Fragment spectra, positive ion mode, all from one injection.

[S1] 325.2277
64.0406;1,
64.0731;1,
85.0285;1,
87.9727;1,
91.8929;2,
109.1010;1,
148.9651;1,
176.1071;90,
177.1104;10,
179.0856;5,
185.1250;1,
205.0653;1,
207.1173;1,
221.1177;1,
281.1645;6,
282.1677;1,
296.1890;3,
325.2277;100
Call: Ion formula C21H29N2O+; adduct and structure open. Class: Benzene and substituted derivatives. tR 319 s.
Peak formulas, by exact mass: 325.2277 C21H29N2O+ precursor; 281.1645 C18H21N2O+; 179.0856 C14H11+; 176.1071 C11H14NO+

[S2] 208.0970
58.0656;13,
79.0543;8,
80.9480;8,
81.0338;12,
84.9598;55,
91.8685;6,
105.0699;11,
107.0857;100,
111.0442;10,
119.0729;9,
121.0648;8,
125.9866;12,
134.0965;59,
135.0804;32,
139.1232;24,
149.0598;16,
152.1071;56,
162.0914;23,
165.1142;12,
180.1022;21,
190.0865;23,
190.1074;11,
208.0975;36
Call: Ion formula C11H14NO3+; adduct and structure open. tR 339 s.
Peak formulas, by exact mass: 208.0975 C11H14NO3+ precursor; 190.0865 C11H12NO2+; 180.1022 C10H14NO2+; 162.0914 C10H12NO+; 152.1071 C9H14NO+; 149.0598 C9H9O2+; 135.0804 C9H11O+; 134.0965 C9H12N+; 121.0648 C8H9O+; 111.0442 C6H7O2+; 107.0857 C8H11+; 105.0699 C8H9+; 81.0338 C5H5O+; 79.0543 C6H7+; 58.0656 C3H8N+

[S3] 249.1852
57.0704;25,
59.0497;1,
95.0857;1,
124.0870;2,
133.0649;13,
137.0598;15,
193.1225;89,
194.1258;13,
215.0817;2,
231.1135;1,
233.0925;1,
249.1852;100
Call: Ion formula C16H25O2+; adduct and structure open. tR 315 s.
Peak formulas, by exact mass: 249.1852 C16H25O2+ precursor; 193.1225 C12H17O2+; 137.0598 C8H9O2+; 133.0649 C9H9O+; 57.0704 C4H9+

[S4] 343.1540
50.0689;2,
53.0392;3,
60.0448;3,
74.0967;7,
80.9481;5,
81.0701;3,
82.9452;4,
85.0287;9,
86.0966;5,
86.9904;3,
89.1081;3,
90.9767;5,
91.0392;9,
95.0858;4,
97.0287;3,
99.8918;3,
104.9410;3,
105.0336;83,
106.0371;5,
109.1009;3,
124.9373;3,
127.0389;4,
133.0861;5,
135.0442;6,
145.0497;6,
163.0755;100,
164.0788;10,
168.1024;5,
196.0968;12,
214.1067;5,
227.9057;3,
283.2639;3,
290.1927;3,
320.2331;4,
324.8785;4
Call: Ion formula C20H23O5+; adduct and structure open. Class: Benzene and substituted derivatives. tR 328 s.
Possible structures for C20H22O5 [M+H]+ (probability): 0.30 Di(propylene glycol) dibenzoate, CC(COCC(C)OC(=O)c1ccccc1)OC(=O)c1ccccc1; 0.22 2-(2-benzoyloxypropoxy)propyl benzoate, CC(COC(=O)c1ccccc1)OCC(C)OC(=O)c1ccccc1; 0.12 3-(3-benzoyloxypropoxy)propyl benzoate, O=C(OCCCOCCCOC(=O)c1ccccc1)c1ccccc1; 0.06 2-(1-benzoyloxypropan-2-yloxy)propyl benzoate, CC(COC(=O)c1ccccc1)OC(C)COC(=O)c1ccccc1; 0.30 not listed
Peak formulas, by exact mass: 163.0755 C10H11O2+; 145.0497 C6H9O4+; 135.0442 C8H7O2+; 127.0389 C6H7O3+; 105.0336 C7H5O+; 95.0858 C7H11+; 91.0392 C3H7O3+; 85.0287 C4H5O2+

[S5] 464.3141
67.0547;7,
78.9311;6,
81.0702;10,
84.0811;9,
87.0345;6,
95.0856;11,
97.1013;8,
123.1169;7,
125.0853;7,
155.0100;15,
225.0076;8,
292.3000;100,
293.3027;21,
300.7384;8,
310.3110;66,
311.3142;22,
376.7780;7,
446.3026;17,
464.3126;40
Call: Tentative: LPE O-18:2 (C23H46NO6P, [M+H]+). Double-bond position and branching are not determined. (ether lysophosphatidylethanolamine). tR 319 s.
Peak formulas, by exact mass: 464.3126 C23H47NO6P+ precursor; 446.3026 C23H45NO5P+; 310.3110 C20H40NO+; 292.3000 C20H38N+; 155.0100 C3H8O5P+

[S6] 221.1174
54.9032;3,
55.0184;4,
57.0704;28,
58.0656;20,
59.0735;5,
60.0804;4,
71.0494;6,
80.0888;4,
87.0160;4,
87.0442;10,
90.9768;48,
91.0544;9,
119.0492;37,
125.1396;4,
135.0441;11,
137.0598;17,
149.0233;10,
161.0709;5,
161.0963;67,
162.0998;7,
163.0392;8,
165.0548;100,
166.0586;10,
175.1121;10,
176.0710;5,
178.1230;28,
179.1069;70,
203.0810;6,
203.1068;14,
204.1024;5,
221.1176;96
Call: Ion formula C13H17O3+; adduct and structure open. tR 320 s.
Peak formulas, by exact mass: 221.1176 C13H17O3+ precursor; 203.1068 C13H15O2+; 179.1069 C11H15O2+; 175.1121 C12H15O+; 165.0548 C9H9O3+; 163.0392 C9H7O3+; 161.0963 C11H13O+; 149.0233 C8H5O3+; 137.0598 C8H9O2+; 135.0441 C8H7O2+; 119.0492 C8H7O+; 91.0544 C7H7+; 87.0442 C4H7O2+; 71.0494 C4H7O+; 57.0704 C4H9+; 55.0184 C3H3O+

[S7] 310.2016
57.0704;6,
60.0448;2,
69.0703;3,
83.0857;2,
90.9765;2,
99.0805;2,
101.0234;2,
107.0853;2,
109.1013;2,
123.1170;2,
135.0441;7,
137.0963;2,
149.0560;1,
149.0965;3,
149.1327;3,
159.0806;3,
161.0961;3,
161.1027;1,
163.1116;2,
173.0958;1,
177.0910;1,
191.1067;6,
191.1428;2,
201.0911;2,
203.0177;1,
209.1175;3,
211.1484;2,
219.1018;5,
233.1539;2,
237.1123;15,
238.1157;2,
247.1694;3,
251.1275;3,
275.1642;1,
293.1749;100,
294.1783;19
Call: Ion formula C17H28NO4+; adduct and structure open. tR 326 s.
Peak formulas, by exact mass: 293.1749 C17H25O4+; 237.1123 C13H17O4+; 191.1067 C12H15O2+; 135.0441 C8H7O2+; 57.0704 C4H9+

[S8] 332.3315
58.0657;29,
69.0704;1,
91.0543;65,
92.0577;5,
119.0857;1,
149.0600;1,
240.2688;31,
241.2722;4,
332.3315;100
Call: Ion formula C23H42N+; adduct and structure open. Class: Benzene and substituted derivatives. tR 322 s.
Peak formulas, by exact mass: 332.3315 C23H42N+ precursor; 240.2688 C16H34N+; 91.0543 C7H7+; 58.0657 C3H8N+

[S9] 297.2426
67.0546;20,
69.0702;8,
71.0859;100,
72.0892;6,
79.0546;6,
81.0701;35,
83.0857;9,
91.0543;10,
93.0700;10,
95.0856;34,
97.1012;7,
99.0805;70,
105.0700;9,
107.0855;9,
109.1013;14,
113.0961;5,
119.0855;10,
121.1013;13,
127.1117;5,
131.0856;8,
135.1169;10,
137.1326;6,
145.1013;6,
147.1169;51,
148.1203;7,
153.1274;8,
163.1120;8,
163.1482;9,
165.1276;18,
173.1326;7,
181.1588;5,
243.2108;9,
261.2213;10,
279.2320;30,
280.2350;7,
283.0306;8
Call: Ion formula C18H33O3+; adduct and structure open. tR 332 s.
Peak formulas, by exact mass: 279.2320 C18H31O2+; 261.2213 C18H29O+; 243.2108 C18H27+; 181.1588 C12H21O+; 165.1276 C11H17O+; 163.1482 C12H19+; 163.1120 C11H15O+; 153.1274 C10H17O+; 147.1169 C11H15+; 145.1013 C11H13+; 137.1326 C10H17+; 135.1169 C10H15+; 131.0856 C10H11+; 127.1117 C8H15O+; 121.1013 C9H13+; 119.0855 C9H11+; 113.0961 C7H13O+; 109.1013 C8H13+; 107.0855 C8H11+; 105.0700 C8H9+; 99.0805 C6H11O+; 97.1012 C7H13+; 95.0856 C7H11+; 93.0700 C7H9+; 91.0543 C7H7+; 83.0857 C6H11+; 81.0701 C6H9+; 79.0546 C6H7+; 71.0859 C5H11+; 69.0702 C5H9+; 67.0546 C5H7+

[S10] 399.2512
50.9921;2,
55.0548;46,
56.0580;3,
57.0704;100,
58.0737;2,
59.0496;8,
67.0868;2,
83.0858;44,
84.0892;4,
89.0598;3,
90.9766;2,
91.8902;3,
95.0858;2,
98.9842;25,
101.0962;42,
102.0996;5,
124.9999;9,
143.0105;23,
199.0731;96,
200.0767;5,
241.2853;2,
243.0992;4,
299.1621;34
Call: [M+H]+ of C18H39O7P: Tri(butoxyethyl)phosphate, CCCCOCCOP(=O)(OCCOCCCC)OCCOCCCC. tR 323 s.
Possible structures for C18H39O7P [M+H]+ (probability): 0.97 Tri(butoxyethyl)phosphate, CCCCOCCOP(=O)(OCCOCCCC)OCCOCCCC; 0.03 not listed
Peak formulas, by exact mass: 299.1621 C12H28O6P+ (piece *OP(=O)(OCCOCCCC)OCCOCCCC); 199.0731 C6H16O5P+; 143.0105 C2H8O5P+; 124.9999 C2H6O4P+; 101.0962 C6H13O+ (piece *CCOCCCC); 98.9842 H4O4P+; 83.0858 C6H11+; 59.0496 C3H7O+; 57.0704 C4H9+ (piece *CCCC); 55.0548 C4H7+

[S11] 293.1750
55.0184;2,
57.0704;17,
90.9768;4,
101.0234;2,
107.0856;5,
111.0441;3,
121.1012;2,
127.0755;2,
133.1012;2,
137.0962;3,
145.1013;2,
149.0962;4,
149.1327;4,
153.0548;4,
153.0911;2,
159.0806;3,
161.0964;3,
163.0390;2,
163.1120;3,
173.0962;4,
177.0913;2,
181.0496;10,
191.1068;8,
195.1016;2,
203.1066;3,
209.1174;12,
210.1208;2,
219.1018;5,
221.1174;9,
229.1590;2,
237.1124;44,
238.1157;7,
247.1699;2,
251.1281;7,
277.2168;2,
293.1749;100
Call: Likely formula C17H24O4 ([M+H]+, ion C17H25O4+). tR 325 s.
Peak formulas, by exact mass: 293.1749 C17H25O4+ precursor; 251.1281 C14H19O4+; 237.1124 C13H17O4+; 221.1174 C13H17O3+; 219.1018 C13H15O3+; 209.1174 C12H17O3+; 203.1066 C13H15O2+; 195.1016 C11H15O3+; 191.1068 C12H15O2+; 181.0496 C9H9O4+; 177.0913 C11H13O2+; 173.0962 C12H13O+; 163.1120 C11H15O+; 161.0964 C11H13O+; 159.0806 C11H11O+; 153.0548 C8H9O3+; 149.1327 C11H17+; 149.0962 C10H13O+; 145.1013 C11H13+; 137.0962 C9H13O+; 111.0441 C6H7O2+; 107.0856 C8H11+; 101.0234 C4H5O3+; 57.0704 C4H9+

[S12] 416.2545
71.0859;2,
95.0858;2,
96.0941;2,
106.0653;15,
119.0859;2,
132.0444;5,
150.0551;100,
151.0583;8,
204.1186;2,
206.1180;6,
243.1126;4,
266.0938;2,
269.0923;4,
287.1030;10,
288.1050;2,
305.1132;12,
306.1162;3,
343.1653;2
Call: Likely formula C23H30N2O4 ([M+NH4]+, ion C23H34N3O4+). Class: Benzene and substituted derivatives. tR 340 s.
Possible structures for C23H30N2O4 [M+NH4]+ (probability): 0.10 CC(C)COC(=O)Nc1ccc(Cc2ccc(NC(=O)OCC(C)C)cc2)cc1; 0.09 CC(C)(C)OC(=O)Nc1ccc(Cc2ccc(NC(=O)OC(C)(C)C)cc2)cc1; 0.06 CCC(C)OC(=O)Nc1ccc(Cc2ccc(NC(=O)OC(C)CC)cc2)cc1; 0.05 CCCCOC(=O)Nc1ccc(Cc2ccc(NC(=O)OCCCC)cc2)cc1; 0.03 CC(C)(C)OC(=O)c1cc(Cc2ccc(N)c(C(=O)OC(C)(C)C)c2)ccc1N; 0.67 not listed
Peak formulas, by exact mass: 287.1030 C15H15N2O4+; 206.1180 C12H16NO2+; 150.0551 C8H8NO2+; 132.0444 C8H6NO+; 106.0653 C7H8N+

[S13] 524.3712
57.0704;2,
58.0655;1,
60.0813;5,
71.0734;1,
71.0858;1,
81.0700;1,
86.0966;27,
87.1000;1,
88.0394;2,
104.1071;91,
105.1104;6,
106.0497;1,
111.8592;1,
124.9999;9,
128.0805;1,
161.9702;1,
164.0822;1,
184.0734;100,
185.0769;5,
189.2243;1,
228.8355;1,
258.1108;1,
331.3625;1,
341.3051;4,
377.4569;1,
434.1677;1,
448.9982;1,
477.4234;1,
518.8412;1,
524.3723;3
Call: Lipid: LPC 18:0 (C26H54NO7P, [M+H]+). tR 338 s.
Peak formulas, by exact mass: 524.3723 C26H55NO7P+ precursor; 184.0734 C5H15NO4P+; 124.9999 C2H6O4P+; 104.1071 C5H14NO+; 86.0966 C5H12N+; 60.0813 C3H10N+

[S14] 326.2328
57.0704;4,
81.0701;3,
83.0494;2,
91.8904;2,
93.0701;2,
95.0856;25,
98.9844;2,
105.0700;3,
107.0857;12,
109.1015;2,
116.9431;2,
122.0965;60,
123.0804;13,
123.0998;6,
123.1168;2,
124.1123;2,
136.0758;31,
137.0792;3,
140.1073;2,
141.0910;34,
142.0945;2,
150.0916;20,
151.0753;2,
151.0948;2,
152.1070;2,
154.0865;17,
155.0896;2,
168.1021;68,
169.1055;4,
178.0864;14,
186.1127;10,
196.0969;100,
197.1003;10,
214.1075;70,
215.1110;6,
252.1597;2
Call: Likely formula C18H31NO4 ([M+H]+, ion C18H32NO4+). tR 330 s.
Peak formulas, by exact mass: 214.1075 C10H16NO4+; 196.0969 C10H14NO3+; 186.1127 C9H16NO3+; 178.0864 C10H12NO2+; 168.1021 C9H14NO2+; 154.0865 C8H12NO2+; 150.0916 C9H12NO+; 141.0910 C8H13O2+; 136.0758 C8H10NO+; 123.0804 C8H11O+; 122.0965 C8H12N+; 107.0857 C8H11+; 95.0856 C7H11+; 57.0704 C4H9+

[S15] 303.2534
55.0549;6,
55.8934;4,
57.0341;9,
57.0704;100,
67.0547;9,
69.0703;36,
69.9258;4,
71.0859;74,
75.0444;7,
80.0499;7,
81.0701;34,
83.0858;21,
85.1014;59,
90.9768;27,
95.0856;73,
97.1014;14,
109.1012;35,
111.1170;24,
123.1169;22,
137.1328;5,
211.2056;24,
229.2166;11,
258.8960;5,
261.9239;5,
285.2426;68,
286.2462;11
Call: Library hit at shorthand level: MG 14:0 | C17H34O4 | [M+H]+. tR 343 s.
Peak formulas, by exact mass: 285.2426 C17H33O3+; 229.2166 C14H29O2+; 211.2056 C14H27O+; 137.1328 C10H17+; 123.1169 C9H15+; 111.1170 C8H15+; 109.1012 C8H13+; 97.1014 C7H13+; 95.0856 C7H11+; 85.1014 C6H13+; 83.0858 C6H11+; 81.0701 C6H9+; 75.0444 C3H7O2+; 71.0859 C5H11+; 69.0703 C5H9+; 67.0547 C5H7+; 57.0704 C4H9+; 57.0341 C3H5O+; 55.0549 C4H7+

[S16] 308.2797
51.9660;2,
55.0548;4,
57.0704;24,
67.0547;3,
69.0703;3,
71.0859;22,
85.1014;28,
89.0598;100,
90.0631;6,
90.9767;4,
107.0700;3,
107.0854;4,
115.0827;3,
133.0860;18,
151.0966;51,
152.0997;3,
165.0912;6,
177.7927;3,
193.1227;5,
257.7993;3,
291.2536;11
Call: Likely formula C16H34O4 ([M+NH4]+, ion C16H38NO4+). Class: Organooxygen compounds. tR 312 s.
Possible structures for C16H34O4 [M+NH4]+ (probability): 0.49 2-[2-(2-decoxyethoxy)ethoxy]ethanol, CCCCCCCCCCOCCOCCOCCO; 0.14 2-[2-[2-(8-methylnonoxy)ethoxy]ethoxy]ethanol, CC(C)CCCCCCCOCCOCCOCCO; 0.06 2-[2-[2-(3-methylnonoxy)ethoxy]ethoxy]ethanol, CCCCCCC(C)CCOCCOCCOCCO; 0.04 2-[2-[2-(7-methylnonoxy)ethoxy]ethoxy]ethanol, CCC(C)CCCCCCOCCOCCOCCO; 0.27 not listed
Peak formulas, by exact mass: 291.2536 C16H35O4+; 151.0966 C6H15O4+; 85.1014 C6H13+; 71.0859 C5H11+; 57.0704 C4H9+; 55.0548 C4H7+

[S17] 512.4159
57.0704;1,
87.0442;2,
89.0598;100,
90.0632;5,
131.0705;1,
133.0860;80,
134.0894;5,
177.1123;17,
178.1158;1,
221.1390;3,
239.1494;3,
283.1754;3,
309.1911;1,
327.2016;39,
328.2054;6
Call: Likely formula C26H54O8 ([M+NH4]+, ion C26H58NO8+). Class: Organooxygen compounds. tR 342 s.
Possible structures for C26H54O8 [M+NH4]+ (probability): 0.30 Dodecylheptaglycol, CCCCCCCCCCCCOCCOCCOCCOCCOCCOCCOCCO; 0.05 CCCCCCCCCCC(C)OCCOCCOCCOCCOCCOCCOCCO (in silico); 0.65 not listed
Peak formulas, by exact mass: 327.2016 C14H31O8+; 177.1123 C8H17O4+; 133.0860 C6H13O3+; 89.0598 C4H9O2+

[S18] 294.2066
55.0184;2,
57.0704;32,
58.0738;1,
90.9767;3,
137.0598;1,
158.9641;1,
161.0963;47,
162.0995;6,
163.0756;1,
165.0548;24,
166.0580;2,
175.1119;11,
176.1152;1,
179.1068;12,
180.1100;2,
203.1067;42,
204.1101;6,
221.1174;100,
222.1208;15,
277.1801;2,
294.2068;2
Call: Ion formula C17H28NO3+; adduct and structure open. Class: Benzene and substituted derivatives. tR 318 s.
Peak formulas, by exact mass: 294.2068 C17H28NO3+ precursor; 221.1174 C13H17O3+; 179.1068 C11H15O2+; 175.1119 C12H15O+; 165.0548 C9H9O3+; 161.0963 C11H13O+; 57.0704 C4H9+

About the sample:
Sample origin: Homo sapiens
MS platform: Q Exactive
Study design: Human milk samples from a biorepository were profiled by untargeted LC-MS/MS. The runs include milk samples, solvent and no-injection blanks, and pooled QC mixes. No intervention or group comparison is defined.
Run details: material: human milk
Accession: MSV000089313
